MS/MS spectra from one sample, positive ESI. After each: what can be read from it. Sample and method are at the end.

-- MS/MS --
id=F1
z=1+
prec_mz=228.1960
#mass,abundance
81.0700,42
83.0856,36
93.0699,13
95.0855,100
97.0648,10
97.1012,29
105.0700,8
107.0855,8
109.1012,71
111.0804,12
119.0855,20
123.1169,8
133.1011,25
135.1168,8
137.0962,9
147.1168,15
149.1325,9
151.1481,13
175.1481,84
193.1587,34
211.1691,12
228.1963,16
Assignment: Ion formula C13H26NO2+; adduct and structure open. Class: Fatty Acyls. RT = 9.4 min.
Peak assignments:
- 81.0700 C6H9+
- 83.0856 C6H11+
- 93.0699 C7H9+
- 95.0855 C7H11+
- 97.0648 C6H9O+
- 97.1012 C7H13+
- 105.0700 C8H9+
- 107.0855 C8H11+
- 109.1012 C8H13+
- 111.0804 C7H11O+
- 119.0855 C9H11+
- 123.1169 C9H15+
- 133.1011 C10H13+ loss of C3H13NO2
- 135.1168 C10H15+ loss of C3H11NO2
- 147.1168 C11H15+ loss of C2H11NO2
- 149.1325 C11H17+ loss of C2H9NO2
- 151.1481 C11H19+ loss of C2H7NO2
- 175.1481 C13H19+ loss of 2 H2O + NH3
- 193.1587 C13H21O+ loss of H2O + NH3
- 211.1691 C13H23O2+ loss of NH3
- 228.1963 C13H26NO2+ (precursor)

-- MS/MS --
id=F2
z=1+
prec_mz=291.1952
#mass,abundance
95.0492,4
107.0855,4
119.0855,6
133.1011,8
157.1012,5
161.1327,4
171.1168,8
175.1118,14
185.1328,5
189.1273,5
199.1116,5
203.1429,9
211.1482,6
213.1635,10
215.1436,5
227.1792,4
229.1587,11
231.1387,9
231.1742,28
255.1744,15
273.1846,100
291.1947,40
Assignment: C18H27O3+; most likely C18H26O3 as [M+H]+. No structure assigned. RT = 9.1 min.
Peak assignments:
- 107.0855 C8H11+
- 119.0855 C9H11+
- 133.1011 C10H13+
- 157.1012 C12H13+
- 161.1327 C12H17+
- 171.1168 C13H15+
- 175.1118 C12H15O+
- 185.1328 C14H17+
- 189.1273 C13H17O+
- 203.1429 C14H19O+ loss of C4H8O2
- 211.1482 C16H19+ loss of C2H8O3
- 213.1635 C16H21+ loss of C2H6O3
- 215.1436 C15H19O+ loss of C3H8O2
- 227.1792 C17H23+ loss of CH2O2 + H2O
- 229.1587 C16H21O+ loss of C2H6O2
- 231.1387 C15H19O2+ loss of C3H8O
- 231.1742 C16H23O+ loss of C2H4O2
- 255.1744 C18H23O+ loss of 2 H2O
- 273.1846 C18H25O2+ loss of H2O
- 291.1947 C18H27O3+ (precursor)

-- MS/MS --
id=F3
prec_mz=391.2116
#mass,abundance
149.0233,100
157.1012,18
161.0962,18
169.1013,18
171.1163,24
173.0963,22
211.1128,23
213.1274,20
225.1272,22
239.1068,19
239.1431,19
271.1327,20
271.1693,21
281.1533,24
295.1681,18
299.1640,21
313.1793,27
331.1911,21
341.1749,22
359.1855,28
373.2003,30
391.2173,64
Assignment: Unassigned. RT = 9.3 min

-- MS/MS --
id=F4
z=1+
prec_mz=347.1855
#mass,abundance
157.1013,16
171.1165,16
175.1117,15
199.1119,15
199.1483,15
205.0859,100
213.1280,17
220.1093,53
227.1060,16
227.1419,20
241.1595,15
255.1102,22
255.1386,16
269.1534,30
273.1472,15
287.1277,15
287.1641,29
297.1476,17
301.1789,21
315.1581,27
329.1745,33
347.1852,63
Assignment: Ion formula C20H27O5+; adduct and structure open. RT = 9.2 min.
Peak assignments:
- 157.1013 C12H13+
- 171.1165 C13H15+
- 175.1117 C12H15O+
- 199.1119 C14H15O+
- 199.1483 C15H19+
- 205.0859 C12H13O3+
- 213.1280 C15H17O+
- 220.1093 C13H16O3+•
- 227.1060 C15H15O2+
- 241.1595 C17H21O+
- 255.1386 C17H19O2+ loss of C3H8O3
- 269.1534 C18H21O2+ loss of C2H6O3
- 273.1472 C17H21O3+ loss of C3H6O2
- 287.1277 C17H19O4+ loss of C3H8O
- 287.1641 C18H23O3+ loss of C2H4O2
- 297.1476 C19H21O3+ loss of CH6O2
- 301.1789 C19H25O3+ loss of CH2O2
- 315.1581 C19H23O4+ loss of CH4O
- 329.1745 C20H25O4+ loss of H2O
- 347.1852 C20H27O5+ (precursor)

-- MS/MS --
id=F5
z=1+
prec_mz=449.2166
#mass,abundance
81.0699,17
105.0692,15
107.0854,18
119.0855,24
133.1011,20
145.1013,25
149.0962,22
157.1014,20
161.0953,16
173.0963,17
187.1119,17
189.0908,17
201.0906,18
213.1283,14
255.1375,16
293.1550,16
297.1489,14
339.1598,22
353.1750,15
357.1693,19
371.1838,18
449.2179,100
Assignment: C24H33O8+; most likely C24H32O8 as [M+H]+. No structure assigned. RT = 9.2 min.
Peak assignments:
- 81.0699 C6H9+
- 105.0692 C8H9+
- 107.0854 C8H11+
- 119.0855 C9H11+
- 133.1011 C10H13+
- 145.1013 C11H13+
- 149.0962 C10H13O+
- 157.1014 C12H13+
- 161.0953 C11H13O+
- 173.0963 C12H13O+
- 187.1119 C13H15O+
- 189.0908 C12H13O2+
- 201.0906 C13H13O2+
- 213.1283 C15H17O+
- 255.1375 C17H19O2+
- 297.1489 C19H21O3+
- 339.1598 C21H23O4+
- 353.1750 C22H25O4+ loss of C2H8O4
- 357.1693 C21H25O5+ loss of C3H8O3
- 371.1838 C22H27O5+ loss of C2H6O3
- 449.2179 C24H33O8+ (precursor)
Candidates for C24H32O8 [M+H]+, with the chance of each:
- COC1=CC(C)C2CC3OC(=O)CC4(O)C(C)=C(OC)C(OC(C)=O)C(C2(C)C1=O)C34C (in silico) 0.07
- CC(=O)OC1CC(C)C2CC3OC(=O)CC4C(C)C(=O)C(OC(C)=O)C(C2(C)C1=O)C34C 0.04
- not listed 0.89

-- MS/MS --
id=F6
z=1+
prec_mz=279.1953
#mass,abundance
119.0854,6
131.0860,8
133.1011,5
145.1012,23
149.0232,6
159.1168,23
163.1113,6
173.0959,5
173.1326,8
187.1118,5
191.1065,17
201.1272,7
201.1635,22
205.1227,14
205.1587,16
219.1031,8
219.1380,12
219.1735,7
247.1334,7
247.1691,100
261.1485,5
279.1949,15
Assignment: Ion formula C17H27O3+; adduct and structure open. RT = 9.2 min.
Peak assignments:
- 119.0854 C9H11+
- 131.0860 C10H11+
- 133.1011 C10H13+
- 145.1012 C11H13+
- 159.1168 C12H15+
- 163.1113 C11H15O+
- 173.1326 C13H17+
- 191.1065 C12H15O2+ loss of C5H12O
- 201.1272 C14H17O+ loss of C3H10O2
- 201.1635 C15H21+ loss of C2H6O3
- 205.1227 C13H17O2+ loss of C4H10O
- 205.1587 C14H21O+ loss of C3H6O2
- 219.1380 C14H19O2+ loss of C3H8O
- 219.1735 C15H23O+ loss of C2H4O2
- 247.1691 C16H23O2+ loss of CH4O
- 279.1949 C17H27O3+ (precursor)

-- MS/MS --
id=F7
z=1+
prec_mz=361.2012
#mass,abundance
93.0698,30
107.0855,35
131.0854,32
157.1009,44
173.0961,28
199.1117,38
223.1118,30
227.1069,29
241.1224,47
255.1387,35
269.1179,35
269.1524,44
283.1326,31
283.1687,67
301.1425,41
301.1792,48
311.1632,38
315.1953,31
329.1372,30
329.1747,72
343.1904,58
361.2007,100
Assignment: Ion formula C21H29O5+; adduct and structure open. RT = 9.2 min.
Peak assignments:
- 93.0698 C7H9+
- 107.0855 C8H11+
- 131.0854 C10H11+
- 157.1009 C12H13+
- 173.0961 C12H13O+
- 199.1117 C14H15O+
- 227.1069 C15H15O2+
- 241.1224 C16H17O2+
- 255.1387 C17H19O2+
- 269.1524 C18H21O2+ loss of C3H8O3
- 283.1326 C18H19O3+ loss of C3H10O2
- 283.1687 C19H23O2+ loss of C2H6O3
- 301.1425 C18H21O4+ loss of C3H8O
- 301.1792 C19H25O3+ loss of C2H4O2
- 311.1632 C20H23O3+ loss of CH6O2
- 315.1953 C20H27O3+ loss of CH2O2
- 329.1747 C20H25O4+ loss of CH4O
- 343.1904 C21H27O4+ loss of H2O
- 361.2007 C21H29O5+ (precursor)

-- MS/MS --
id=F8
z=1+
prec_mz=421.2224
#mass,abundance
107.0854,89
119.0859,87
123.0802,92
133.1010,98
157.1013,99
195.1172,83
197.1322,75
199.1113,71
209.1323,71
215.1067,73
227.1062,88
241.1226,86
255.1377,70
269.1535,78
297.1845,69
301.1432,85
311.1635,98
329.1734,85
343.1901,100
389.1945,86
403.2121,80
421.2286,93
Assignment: Ion formula C23H33O7+; adduct and structure open. RT = 9.2 min.
Peak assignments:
- 107.0854 C8H11+
- 119.0859 C9H11+
- 123.0802 C8H11O+
- 133.1010 C10H13+
- 157.1013 C12H13+
- 195.1172 C15H15+
- 197.1322 C15H17+
- 199.1113 C14H15O+
- 209.1323 C16H17+
- 215.1067 C14H15O2+
- 227.1062 C15H15O2+
- 241.1226 C16H17O2+
- 255.1377 C17H19O2+
- 269.1535 C18H21O2+
- 297.1845 C20H25O2+
- 301.1432 C18H21O4+
- 311.1635 C20H23O3+
- 329.1734 C20H25O4+ loss of C3H8O3
- 343.1901 C21H27O4+ loss of C2H6O3
- 389.1945 C22H29O6+ loss of CH4O
- 403.2121 C23H31O6+ loss of H2O

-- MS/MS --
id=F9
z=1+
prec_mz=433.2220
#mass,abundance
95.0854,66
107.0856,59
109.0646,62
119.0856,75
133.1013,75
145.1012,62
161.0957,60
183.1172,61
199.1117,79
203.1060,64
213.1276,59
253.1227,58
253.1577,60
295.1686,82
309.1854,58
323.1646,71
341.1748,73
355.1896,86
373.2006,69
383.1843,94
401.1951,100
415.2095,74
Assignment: Ion formula C24H33O7+; adduct and structure open. RT = 9.3 min.
Peak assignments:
- 95.0854 C7H11+
- 107.0856 C8H11+
- 109.0646 C7H9O+
- 119.0856 C9H11+
- 133.1013 C10H13+
- 145.1012 C11H13+
- 161.0957 C11H13O+
- 183.1172 C14H15+
- 199.1117 C14H15O+
- 203.1060 C13H15O2+
- 213.1276 C15H17O+
- 253.1227 C17H17O2+
- 253.1577 C18H21O+
- 295.1686 C20H23O2+
- 309.1854 C21H25O2+
- 323.1646 C21H23O3+
- 341.1748 C21H25O4+ loss of C3H8O3
- 355.1896 C22H27O4+ loss of C2H6O3
- 373.2006 C22H29O5+ loss of C2H4O2
- 383.1843 C23H27O5+ loss of CH6O2
- 401.1951 C23H29O6+ loss of CH4O
- 415.2095 C24H31O6+ loss of H2O

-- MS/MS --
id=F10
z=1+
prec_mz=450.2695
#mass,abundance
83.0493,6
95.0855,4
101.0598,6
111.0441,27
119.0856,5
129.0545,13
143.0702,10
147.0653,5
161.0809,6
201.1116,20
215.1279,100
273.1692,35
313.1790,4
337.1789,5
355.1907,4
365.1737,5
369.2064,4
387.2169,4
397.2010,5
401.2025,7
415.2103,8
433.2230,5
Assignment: C21H40NO9+; most likely C21H36O9 as [M+NH4]+. No structure assigned. RT = 9.2 min.
Peak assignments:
- 83.0493 C5H7O+
- 95.0855 C7H11+
- 101.0598 C5H9O2+
- 111.0441 C6H7O2+
- 119.0856 C9H11+
- 129.0545 C6H9O3+
- 143.0702 C7H11O3+
- 147.0653 C6H11O4+
- 161.0809 C7H13O4+
- 201.1116 C10H17O4+
- 215.1279 C11H19O4+
- 273.1692 C14H25O5+

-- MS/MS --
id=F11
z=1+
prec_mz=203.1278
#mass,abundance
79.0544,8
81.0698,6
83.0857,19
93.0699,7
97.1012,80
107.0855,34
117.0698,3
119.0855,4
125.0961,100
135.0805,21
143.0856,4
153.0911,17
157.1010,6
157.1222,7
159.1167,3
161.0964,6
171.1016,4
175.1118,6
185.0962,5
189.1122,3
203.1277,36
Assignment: Ion formula C10H19O4+; adduct and structure open. Possibly formed in the source. RT = 9.3 min.
Peak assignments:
- 79.0544 C6H7+
- 81.0698 C6H9+
- 83.0857 C6H11+
- 93.0699 C7H9+
- 97.1012 C7H13+
- 107.0855 C8H11+ loss of C2H8O4
- 125.0961 C8H13O+ loss of C2H6O3
- 135.0805 C9H11O+ loss of CH8O3
- 153.0911 C9H13O2+ loss of CH6O2
- 157.1222 C9H17O2+ loss of CH2O2
- 203.1277 C10H19O4+ (precursor)

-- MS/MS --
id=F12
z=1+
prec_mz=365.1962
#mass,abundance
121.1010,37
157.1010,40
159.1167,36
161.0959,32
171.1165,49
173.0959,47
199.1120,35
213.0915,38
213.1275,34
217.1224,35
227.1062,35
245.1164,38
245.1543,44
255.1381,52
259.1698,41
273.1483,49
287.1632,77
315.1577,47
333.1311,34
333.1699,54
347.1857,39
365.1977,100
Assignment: Ion formula C20H29O6+; adduct and structure open. RT = 9.1 min.
Peak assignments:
- 121.1010 C9H13+
- 157.1010 C12H13+
- 159.1167 C12H15+
- 161.0959 C11H13O+
- 171.1165 C13H15+
- 173.0959 C12H13O+
- 199.1120 C14H15O+
- 213.1275 C15H17O+
- 217.1224 C14H17O2+
- 245.1164 C15H17O3+
- 245.1543 C16H21O2+
- 255.1381 C17H19O2+
- 259.1698 C17H23O2+
- 273.1483 C17H21O3+ loss of C3H8O3
- 287.1632 C18H23O3+ loss of C2H6O3
- 315.1577 C19H23O4+ loss of CH6O2
- 333.1699 C19H25O5+ loss of CH4O
- 347.1857 C20H27O5+ loss of H2O
- 365.1977 C20H29O6+ (precursor)

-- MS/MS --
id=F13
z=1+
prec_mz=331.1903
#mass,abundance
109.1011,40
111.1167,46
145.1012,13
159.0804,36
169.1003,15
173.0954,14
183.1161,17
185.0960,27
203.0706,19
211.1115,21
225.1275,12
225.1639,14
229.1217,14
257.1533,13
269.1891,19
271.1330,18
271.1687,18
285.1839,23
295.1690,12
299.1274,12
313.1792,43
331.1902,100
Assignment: Ion formula C20H27O4+; adduct and structure open. RT = 9.0 min.
Peak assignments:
- 109.1011 C8H13+
- 111.1167 C8H15+
- 145.1012 C11H13+
- 159.0804 C11H11O+
- 169.1003 C13H13+
- 173.0954 C12H13O+
- 183.1161 C14H15+
- 185.0960 C13H13O+
- 203.0706 C12H11O3+
- 211.1115 C15H15O+
- 225.1275 C16H17O+
- 225.1639 C17H21+
- 229.1217 C15H17O2+
- 257.1533 C17H21O2+ loss of C3H6O2
- 269.1891 C19H25O+ loss of CH2O3
- 271.1330 C17H19O3+ loss of C3H8O
- 271.1687 C18H23O2+ loss of C2H4O2
- 285.1839 C19H25O2+ loss of CH2O2
- 295.1690 C20H23O2+ loss of 2 H2O
- 313.1792 C20H25O3+ loss of H2O
- 331.1902 C20H27O4+ (precursor)

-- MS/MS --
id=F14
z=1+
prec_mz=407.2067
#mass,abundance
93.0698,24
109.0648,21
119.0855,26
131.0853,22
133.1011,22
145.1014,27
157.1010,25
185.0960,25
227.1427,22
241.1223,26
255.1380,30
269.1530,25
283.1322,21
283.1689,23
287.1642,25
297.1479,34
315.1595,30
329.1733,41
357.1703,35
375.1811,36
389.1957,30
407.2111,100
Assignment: No annotation. RT = 9.1 min

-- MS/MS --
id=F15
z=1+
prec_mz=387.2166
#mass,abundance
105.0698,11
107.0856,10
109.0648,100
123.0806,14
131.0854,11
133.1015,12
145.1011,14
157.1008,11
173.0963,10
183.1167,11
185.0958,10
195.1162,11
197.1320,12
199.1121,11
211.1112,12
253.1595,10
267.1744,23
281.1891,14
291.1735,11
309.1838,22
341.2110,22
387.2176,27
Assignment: Ion formula C23H31O5+; adduct and structure open. RT = 9.2 min.
Peak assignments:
- 105.0698 C8H9+
- 107.0856 C8H11+
- 109.0648 C7H9O+
- 123.0806 C8H11O+
- 131.0854 C10H11+
- 133.1015 C10H13+
- 145.1011 C11H13+
- 157.1008 C12H13+
- 173.0963 C12H13O+
- 183.1167 C14H15+
- 185.0958 C13H13O+
- 195.1162 C15H15+
- 197.1320 C15H17+
- 199.1121 C14H15O+
- 211.1112 C15H15O+
- 253.1595 C18H21O+
- 267.1744 C19H23O+
- 281.1891 C20H25O+
- 291.1735 C21H23O+ loss of C2H8O4
- 309.1838 C21H25O2+ loss of C2H6O3
- 341.2110 C22H29O3+ loss of CH2O2
- 387.2176 C23H31O5+ (precursor)

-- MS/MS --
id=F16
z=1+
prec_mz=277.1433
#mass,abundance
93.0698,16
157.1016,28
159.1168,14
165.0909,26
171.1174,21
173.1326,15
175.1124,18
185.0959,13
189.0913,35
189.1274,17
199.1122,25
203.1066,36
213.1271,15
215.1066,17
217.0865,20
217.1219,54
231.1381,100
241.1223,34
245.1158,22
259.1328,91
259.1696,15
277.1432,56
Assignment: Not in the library, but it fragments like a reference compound (CC(C(=O)O)=C1CCC2(C)CCC(=O)C(C)C2C1=O) offset by +12.0000 = +C. Formula C16H20O4, [M+H]+. The link is tentative. RT = 9.1 min.
Peak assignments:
- 93.0698 C7H9+
- 157.1016 C12H13+
- 159.1168 C12H15+
- 171.1174 C13H15+
- 173.1326 C13H17+
- 175.1124 C12H15O+
- 185.0959 C13H13O+ loss of C3H8O3
- 189.0913 C12H13O2+ loss of C4H8O2
- 189.1274 C13H17O+ loss of C3H4O3
- 203.1066 C13H15O2+ loss of C3H6O2
- 213.1271 C15H17O+ loss of CH2O2 + H2O
- 217.1219 C14H17O2+ loss of C2H4O2
- 231.1381 C15H19O2+ loss of CH2O2
- 241.1223 C16H17O2+ loss of 2 H2O
- 259.1328 C16H19O3+ loss of H2O
- 277.1432 C16H21O4+ (precursor)

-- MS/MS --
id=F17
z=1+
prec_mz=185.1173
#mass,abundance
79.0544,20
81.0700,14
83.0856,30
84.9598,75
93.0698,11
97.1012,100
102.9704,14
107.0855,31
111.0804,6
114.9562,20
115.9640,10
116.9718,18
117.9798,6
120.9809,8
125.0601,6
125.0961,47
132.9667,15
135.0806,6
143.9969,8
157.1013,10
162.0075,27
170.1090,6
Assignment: Ion formula C10H17O3+; adduct and structure open. RT = 9.3 min.
Peak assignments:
- 79.0544 C6H7+
- 81.0700 C6H9+
- 83.0856 C6H11+
- 93.0698 C7H9+ loss of C3H8O3
- 97.1012 C7H13+ loss of C3H4O3
- 107.0855 C8H11+ loss of C2H6O3
- 111.0804 C7H11O+ loss of C3H6O2
- 125.0601 C7H9O2+ loss of C3H8O
- 125.0961 C8H13O+ loss of C2H4O2
- 135.0806 C9H11O+ loss of CH6O2

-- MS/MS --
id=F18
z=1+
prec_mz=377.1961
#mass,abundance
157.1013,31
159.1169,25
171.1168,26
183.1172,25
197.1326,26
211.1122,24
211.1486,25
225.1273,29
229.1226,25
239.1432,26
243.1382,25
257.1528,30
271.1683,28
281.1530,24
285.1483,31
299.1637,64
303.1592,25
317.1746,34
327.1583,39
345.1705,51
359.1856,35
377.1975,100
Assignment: Ion formula C21H29O6+; adduct and structure open. Class: Prenol lipids. RT = 9.0 min.
Peak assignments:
- 157.1013 C12H13+
- 159.1169 C12H15+
- 171.1168 C13H15+
- 183.1172 C14H15+
- 197.1326 C15H17+
- 211.1122 C15H15O+
- 211.1486 C16H19+
- 225.1273 C16H17O+
- 229.1226 C15H17O2+
- 239.1432 C17H19O+
- 243.1382 C16H19O2+
- 257.1528 C17H21O2+
- 271.1683 C18H23O2+
- 281.1530 C19H21O2+ loss of C2H8O4
- 285.1483 C18H21O3+ loss of C3H8O3
- 299.1637 C19H23O3+ loss of C2H6O3
- 303.1592 C18H23O4+ loss of C3H6O2
- 317.1746 C19H25O4+ loss of C2H4O2
- 327.1583 C20H23O4+ loss of CH6O2
- 345.1705 C20H25O5+ loss of CH4O
- 359.1856 C21H27O5+ loss of H2O
- 377.1975 C21H29O6+ (precursor)

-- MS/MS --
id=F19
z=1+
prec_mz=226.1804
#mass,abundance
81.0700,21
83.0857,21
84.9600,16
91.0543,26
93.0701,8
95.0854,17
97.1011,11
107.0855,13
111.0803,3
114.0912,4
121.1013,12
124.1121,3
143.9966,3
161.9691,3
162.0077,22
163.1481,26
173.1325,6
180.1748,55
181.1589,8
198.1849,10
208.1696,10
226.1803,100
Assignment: Ion formula C13H24NO2+; adduct and structure open. RT = 9.1 min.
Peak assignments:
- 81.0700 C6H9+
- 83.0857 C6H11+
- 91.0543 C7H7+
- 93.0701 C7H9+
- 95.0854 C7H11+
- 97.1011 C7H13+
- 107.0855 C8H11+
- 111.0803 C7H11O+
- 114.0912 C6H12NO+
- 121.1013 C9H13+
- 124.1121 C8H14N+
- 163.1481 C12H19+ loss of CH5NO2
- 173.1325 C13H17+ loss of 2 H2O + NH3
- 180.1748 C12H22N+ loss of CH2O2
- 181.1589 C12H21O+ loss of CH3NO
- 198.1849 C12H24NO+ loss of CO
- 208.1696 C13H22NO+ loss of H2O
- 226.1803 C13H24NO2+ (precursor)

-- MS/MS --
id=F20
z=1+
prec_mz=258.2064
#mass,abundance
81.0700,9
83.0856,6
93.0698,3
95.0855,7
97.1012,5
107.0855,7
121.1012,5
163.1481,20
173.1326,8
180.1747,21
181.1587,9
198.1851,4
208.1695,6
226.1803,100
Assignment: C14H28NO3+; most likely C14H27NO3 as [M+H]+. No structure assigned. Class: Fatty Acyls. RT = 9.1 min.
Peak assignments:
- 81.0700 C6H9+
- 83.0856 C6H11+
- 95.0855 C7H11+
- 97.1012 C7H13+
- 107.0855 C8H11+
- 121.1012 C9H13+
- 163.1481 C12H19+ loss of C2H9NO3
- 173.1326 C13H17+ loss of CH11NO3
- 180.1747 C12H22N+ loss of C2H6O3
- 181.1587 C12H21O+ loss of C2H7NO2
- 208.1695 C13H22NO+ loss of CH6O2
- 226.1803 C13H24NO2+ loss of CH4O
Candidates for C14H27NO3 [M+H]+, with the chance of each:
- COC(=O)CCCCCCCCCCCC(N)=O (in silico) 0.09
- 14-amino-14-oxotetradecanoic acid, NC(=O)CCCCCCCCCCCCC(=O)O (in silico) 0.03
- not listed 0.88

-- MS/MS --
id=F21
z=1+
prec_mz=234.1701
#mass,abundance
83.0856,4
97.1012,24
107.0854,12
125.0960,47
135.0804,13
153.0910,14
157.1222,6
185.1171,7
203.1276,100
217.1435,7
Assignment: Ion formula C11H24NO4+; adduct and structure open. RT = 9.3 min.
Peak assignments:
- 83.0856 C6H11+
- 97.1012 C7H13+
- 107.0854 C8H11+
- 125.0960 C8H13O+
- 135.0804 C9H11O+ loss of C2H13NO3
- 153.0910 C9H13O2+ loss of C2H11NO2
- 157.1222 C9H17O2+ loss of C2H7NO2
- 185.1171 C10H17O3+ loss of CH7NO
- 203.1276 C10H19O4+ loss of CH5N
- 217.1435 C11H21O4+ loss of NH3

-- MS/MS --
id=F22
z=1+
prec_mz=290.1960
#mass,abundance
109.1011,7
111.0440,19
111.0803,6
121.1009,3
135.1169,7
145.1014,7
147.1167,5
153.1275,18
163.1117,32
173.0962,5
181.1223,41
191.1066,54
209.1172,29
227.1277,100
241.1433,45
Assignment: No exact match. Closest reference: 4-Oxododecanedioic acid, O=C(O)CCCCCCCC(=O)CCC(=O)O ([M+NH4]+ 262.1649), shifted by +28.0313 (+C2H4). Formula C14H24O5, [M+NH4]+. The link is tentative. RT = 9.2 min.
Peak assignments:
- 109.1011 C8H13+
- 111.0440 C6H7O2+
- 111.0803 C7H11O+
- 121.1009 C9H13+
- 135.1169 C10H15+
- 145.1014 C11H13+
- 147.1167 C11H15+
- 153.1275 C10H17O+
- 163.1117 C11H15O+
- 173.0962 C12H13O+
- 181.1223 C11H17O2+
- 191.1066 C12H15O2+ loss of C2H13NO3
- 209.1172 C12H17O3+ loss of C2H11NO2
- 227.1277 C12H19O4+ loss of C2H9NO

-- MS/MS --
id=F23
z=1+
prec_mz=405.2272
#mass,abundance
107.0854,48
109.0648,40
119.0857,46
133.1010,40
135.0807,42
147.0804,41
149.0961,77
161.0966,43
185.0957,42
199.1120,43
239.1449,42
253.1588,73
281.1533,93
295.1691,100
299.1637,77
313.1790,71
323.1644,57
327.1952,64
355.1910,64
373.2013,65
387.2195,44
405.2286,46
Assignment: Ion formula C23H33O6+; adduct and structure open. RT = 9.3 min.
Peak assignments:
- 107.0854 C8H11+
- 109.0648 C7H9O+
- 119.0857 C9H11+
- 133.1010 C10H13+
- 135.0807 C9H11O+
- 147.0804 C10H11O+
- 149.0961 C10H13O+
- 161.0966 C11H13O+
- 185.0957 C13H13O+
- 199.1120 C14H15O+
- 253.1588 C18H21O+
- 295.1691 C20H23O2+
- 299.1637 C19H23O3+
- 313.1790 C20H25O3+ loss of C3H8O3
- 323.1644 C21H23O3+ loss of C2H10O3
- 327.1952 C21H27O3+ loss of C2H6O3
- 355.1910 C22H27O4+ loss of CH6O2
- 373.2013 C22H29O5+ loss of CH4O
- 405.2286 C23H33O6+ (precursor)

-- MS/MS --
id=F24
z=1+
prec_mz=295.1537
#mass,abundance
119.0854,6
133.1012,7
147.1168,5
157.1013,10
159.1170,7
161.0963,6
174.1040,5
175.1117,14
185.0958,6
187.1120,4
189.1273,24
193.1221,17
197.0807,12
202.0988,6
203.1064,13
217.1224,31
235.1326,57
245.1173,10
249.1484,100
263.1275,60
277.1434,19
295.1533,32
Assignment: C16H23O5+; most likely C16H22O5 as [M+H]+. No structure assigned. RT = 9.0 min.
Peak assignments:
- 119.0854 C9H11+
- 133.1012 C10H13+
- 147.1168 C11H15+
- 157.1013 C12H13+
- 159.1170 C12H15+
- 161.0963 C11H13O+
- 175.1117 C12H15O+
- 185.0958 C13H13O+
- 187.1120 C13H15O+
- 189.1273 C13H17O+
- 193.1221 C12H17O2+
- 197.0807 C10H13O4+ loss of C6H10O
- 203.1064 C13H15O2+ loss of C3H8O3
- 217.1224 C14H17O2+ loss of C2H6O3
- 235.1326 C14H19O3+ loss of C2H4O2
- 245.1173 C15H17O3+ loss of CH6O2
- 249.1484 C15H21O3+ loss of CH2O2
- 263.1275 C15H19O4+ loss of CH4O
- 277.1434 C16H21O4+ loss of H2O
- 295.1533 C16H23O5+ (precursor)

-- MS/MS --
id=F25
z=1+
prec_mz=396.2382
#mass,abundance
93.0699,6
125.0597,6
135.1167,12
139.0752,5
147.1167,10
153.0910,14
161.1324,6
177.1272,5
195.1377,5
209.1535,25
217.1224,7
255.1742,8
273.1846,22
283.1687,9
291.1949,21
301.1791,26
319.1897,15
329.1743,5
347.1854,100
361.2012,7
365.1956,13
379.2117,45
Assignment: C21H34NO6+; most likely C21H30O6 as [M+NH4]+. No structure assigned. RT = 9.3 min.
Peak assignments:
- 93.0699 C7H9+
- 125.0597 C7H9O2+
- 135.1167 C10H15+
- 139.0752 C8H11O2+
- 147.1167 C11H15+
- 153.0910 C9H13O2+
- 161.1324 C12H17+
- 177.1272 C12H17O+
- 195.1377 C12H19O2+
- 209.1535 C13H21O2+
- 217.1224 C14H17O2+
- 255.1742 C18H23O+
- 273.1846 C18H25O2+
- 283.1687 C19H23O2+
- 291.1949 C18H27O3+
- 301.1791 C19H25O3+ loss of C2H9NO3
- 319.1897 C19H27O4+ loss of C2H7NO2
- 329.1743 C20H25O4+ loss of CH9NO2
- 347.1854 C20H27O5+ loss of CH7NO
- 361.2012 C21H29O5+ loss of H2O + NH3
- 365.1956 C20H29O6+ loss of CH5N
- 379.2117 C21H31O6+ loss of NH3

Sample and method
Source given for the study: environmental samples
Mass spectrometer: Q Exactive
Extract: solid phase extraction (PPL), methanol
Method: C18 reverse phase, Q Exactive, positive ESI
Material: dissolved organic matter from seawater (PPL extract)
Dataset: Lab ETNP 2017 and 2018
MassIVE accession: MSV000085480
